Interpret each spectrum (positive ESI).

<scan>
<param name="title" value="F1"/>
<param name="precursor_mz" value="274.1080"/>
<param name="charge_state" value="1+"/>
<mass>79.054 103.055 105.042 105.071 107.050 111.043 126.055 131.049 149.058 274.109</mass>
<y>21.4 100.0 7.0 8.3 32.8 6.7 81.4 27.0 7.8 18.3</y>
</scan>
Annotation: Ion formula C15H16NO4+; adduct and structure open. (p = 0.99). tR 184 s.
Annotated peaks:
- m/z 274.109 C15H16NO4+ (precursor)
- m/z 131.049 C9H7O+ (loss of C6H9NO3)
- m/z 126.055 C6H8NO2+ (loss of C9H8O2)
- m/z 111.043 C6H7O2+ (loss of C9H9NO2)
- m/z 107.050 C7H7O+ (loss of C8H9NO3)
- m/z 103.055 C8H7+ (loss of C7H9NO4)
- m/z 79.054 C6H7+ (loss of C9H9NO4)
Structure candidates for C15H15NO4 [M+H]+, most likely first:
- Cc1c(O)c(=O)ccn1C(Cc1ccccc1)C(=O)O (0.14)
- not listed (0.86)

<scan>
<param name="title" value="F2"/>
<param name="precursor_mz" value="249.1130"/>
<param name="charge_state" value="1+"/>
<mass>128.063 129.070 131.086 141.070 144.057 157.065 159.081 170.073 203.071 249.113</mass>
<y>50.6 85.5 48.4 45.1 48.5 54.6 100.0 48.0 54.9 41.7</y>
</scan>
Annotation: Ion formula C14H17O4+; adduct and structure open. (p = 1.00). tR 188 s.
Annotated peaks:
- m/z 249.113 C14H17O4+ (precursor)
- m/z 203.071 C12H11O3+ (loss of C2H6O)
- m/z 170.073 C12H10O+•
- m/z 159.081 C11H11O+ (loss of C3H6O3)
- m/z 157.065 C11H9O+ (loss of C3H8O3)
- m/z 144.057 C10H8O+•
- m/z 141.070 C11H9+ (loss of C3H8O4)
- m/z 131.086 C10H11+ (loss of C4H6O4)
- m/z 129.070 C10H9+ (loss of C4H8O4)
- m/z 128.063 C10H8+•

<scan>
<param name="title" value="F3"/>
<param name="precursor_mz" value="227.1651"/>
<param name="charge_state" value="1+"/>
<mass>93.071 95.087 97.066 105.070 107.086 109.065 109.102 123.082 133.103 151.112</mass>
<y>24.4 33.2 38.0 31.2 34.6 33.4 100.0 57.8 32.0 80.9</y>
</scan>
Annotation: Ion C13H23O3+, likely [M+H]+ of C13H22O3; structure open. (p = 0.87). tR 199 s.
Annotated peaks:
- m/z 151.112 C10H15O+ (loss of C3H8O2)
- m/z 123.082 C8H11O+ (loss of C5H12O2)
- m/z 109.102 C8H13+ (loss of C5H10O3)
- m/z 109.065 C7H9O+ (loss of C6H14O2)
- m/z 107.086 C8H11+ (loss of C5H12O3)
- m/z 105.070 C8H9+ (loss of C5H14O3)
- m/z 97.066 C6H9O+ (loss of C7H14O2)
- m/z 93.071 C7H9+ (loss of C6H14O3)
Structure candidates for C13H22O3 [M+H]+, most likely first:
- 6,6-dimethyl-2,5,10-undecanetrione, CC(=O)CCCC(C)(C)C(=O)CCC(C)=O (0.19)
- not listed (0.81)

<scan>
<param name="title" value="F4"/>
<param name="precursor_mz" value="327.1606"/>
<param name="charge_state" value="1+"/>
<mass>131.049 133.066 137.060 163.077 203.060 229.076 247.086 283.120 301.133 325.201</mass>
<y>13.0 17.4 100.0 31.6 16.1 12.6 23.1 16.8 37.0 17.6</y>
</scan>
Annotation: Ion formula C20H23O4+; adduct and structure open. (p = 1.00). tR 204 s.
Annotated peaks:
- m/z 163.077 C10H11O2+ (loss of C10H12O2)
- m/z 137.060 C8H9O2+ (loss of C12H14O2)
- m/z 133.066 C9H9O+ (loss of C11H14O3)
- m/z 131.049 C9H7O+ (loss of C11H16O3)
Structure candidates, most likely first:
- Secoisolariciresinol, COc1cc(CC(CO)C(CO)Cc2ccc(O)c(OC)c2)ccc1O as [M+H-2H2O]+ (0.26)
- CC=Cc1cc(OC)c2c(c1)C(C)C(c1ccc(O)c(OC)c1)O2 as [M+H]+ (0.04)
- not listed (0.70)

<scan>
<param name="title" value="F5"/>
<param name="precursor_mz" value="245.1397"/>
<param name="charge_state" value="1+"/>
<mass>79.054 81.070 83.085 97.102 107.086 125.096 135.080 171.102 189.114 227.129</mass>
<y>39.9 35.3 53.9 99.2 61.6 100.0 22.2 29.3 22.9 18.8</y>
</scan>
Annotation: Level 3: related to the [M+H]+ ion of Azelaic acid, O=C(O)CCCCCCCC(=O)O, with +C3H4O (+56.0262 Da). 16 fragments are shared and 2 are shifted. So [M+H]+ of C12H20O5. Treat the relationship as a lead only. tR 206 s.
Annotated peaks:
- m/z 227.129 C12H19O4+ (loss of H2O)
- m/z 189.114 C9H17O4+ (loss of C3H4O)
- m/z 171.102 C9H15O3+ (loss of C3H6O2)
- m/z 135.080 C9H11O+ (loss of C3H10O4)
- m/z 125.096 C8H13O+ (loss of C4H8O4)
- m/z 107.086 C8H11+ (loss of C4H10O5)
- m/z 97.102 C7H13+ (loss of C5H8O5)
- m/z 83.085 C6H11+ (loss of C6H10O5)
- m/z 81.070 C6H9+ (loss of C6H12O5)
- m/z 79.054 C6H7+ (loss of C6H14O5)

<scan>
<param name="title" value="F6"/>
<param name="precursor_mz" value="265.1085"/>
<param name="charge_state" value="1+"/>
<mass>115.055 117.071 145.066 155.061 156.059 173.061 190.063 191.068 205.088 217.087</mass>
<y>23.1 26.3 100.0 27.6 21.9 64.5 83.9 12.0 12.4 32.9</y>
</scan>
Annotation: Ion formula C14H17O5+; adduct and structure open. (p = 0.97). tR 211 s.
Annotated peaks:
- m/z 217.087 C13H13O3+ (loss of CH4O2)
- m/z 205.088 C12H13O3+ (loss of C2H4O2)
- m/z 190.063 C11H10O3+•
- m/z 173.061 C11H9O2+ (loss of C3H8O3)
- m/z 145.066 C10H9O+ (loss of C4H8O4)
- m/z 117.071 C9H9+ (loss of C5H8O5)
- m/z 115.055 C9H7+ (loss of C5H10O5)
Structure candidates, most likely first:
- COC(=O)C=CC=Cc1cc(OC)c(O)c(OC)c1 as [M+H]+ (0.06)
- COc1cc(C2OCC3C(O)OCC23)cc(OC)c1O as [M+H-H2O]+ (0.05)
- not listed (0.89)

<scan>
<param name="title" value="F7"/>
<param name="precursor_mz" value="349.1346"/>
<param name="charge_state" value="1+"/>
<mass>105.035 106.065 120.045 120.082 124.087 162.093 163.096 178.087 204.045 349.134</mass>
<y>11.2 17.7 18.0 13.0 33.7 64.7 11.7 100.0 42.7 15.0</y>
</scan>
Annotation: Ion C16H21N4O3S+, likely [M+H]+ of C16H20N4O3S; structure open. Class: Benzene and substituted derivatives. (p = 0.98). tR 227 s.
Annotated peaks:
- m/z 349.134 C16H21N4O3S+ (precursor)
- m/z 178.087 C10H12NO2+ (loss of C6H9N3OS)
- m/z 162.093 C10H12NO+ (loss of C6H9N3O2S)
- m/z 124.087 C6H10N3+
- m/z 120.082 C8H10N+
- m/z 120.045 C7H6NO+
- m/z 106.065 C7H8N+
- m/z 105.035 C7H5O+
Structure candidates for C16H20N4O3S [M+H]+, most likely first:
- CC(=O)CCNc1ccc(S(=O)(=O)Nc2nc(C)cc(C)n2)cc1 (in silico) (0.10)
- not listed (0.90)

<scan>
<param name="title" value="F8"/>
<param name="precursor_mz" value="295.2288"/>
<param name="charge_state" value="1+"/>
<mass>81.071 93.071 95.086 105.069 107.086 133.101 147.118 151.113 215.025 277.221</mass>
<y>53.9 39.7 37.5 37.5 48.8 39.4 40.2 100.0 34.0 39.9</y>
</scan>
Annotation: Ion C18H31O3+, likely [M+H]+ of C18H30O3; structure open. (p = 0.92). tR 280 s.
Annotated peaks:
- m/z 151.113 C10H15O+ (loss of C8H16O2)
- m/z 133.101 C10H13+ (loss of C8H18O3)
- m/z 107.086 C8H11+ (loss of C10H20O3)
- m/z 105.069 C8H9+ (loss of C10H22O3)
- m/z 95.086 C7H11+
- m/z 93.071 C7H9+
- m/z 81.071 C6H9+

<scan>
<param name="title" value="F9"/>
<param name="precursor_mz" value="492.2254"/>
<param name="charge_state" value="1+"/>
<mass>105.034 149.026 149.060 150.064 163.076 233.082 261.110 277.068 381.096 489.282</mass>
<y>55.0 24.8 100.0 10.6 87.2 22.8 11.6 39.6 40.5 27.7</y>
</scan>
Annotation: Ion formula C25H34NO9+; adduct and structure open. Class: Benzene and substituted derivatives. This ion alone may not settle the call. (p = 0.93). tR 342 s.
Annotated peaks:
- m/z 233.082 C13H13O4+
- m/z 163.076 C10H11O2+
- m/z 149.060 C9H9O2+
- m/z 105.034 C7H5O+

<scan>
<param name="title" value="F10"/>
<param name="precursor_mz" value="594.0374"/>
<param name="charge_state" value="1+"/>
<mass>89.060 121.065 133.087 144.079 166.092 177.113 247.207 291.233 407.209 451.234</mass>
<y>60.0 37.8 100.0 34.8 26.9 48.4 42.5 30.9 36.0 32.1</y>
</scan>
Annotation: Formula only (level 4): ion C16H13FN7O17+; adduct uncertain. tR 413 s.

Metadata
Source: Homo sapiens
MS platform: maXis
Preparation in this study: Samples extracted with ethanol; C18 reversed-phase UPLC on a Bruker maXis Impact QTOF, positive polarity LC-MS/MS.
Method: C18 RP-UPLC maXis Impact positive mode
Material: oral cavity swab
Clinical group: healthy late preterm infant
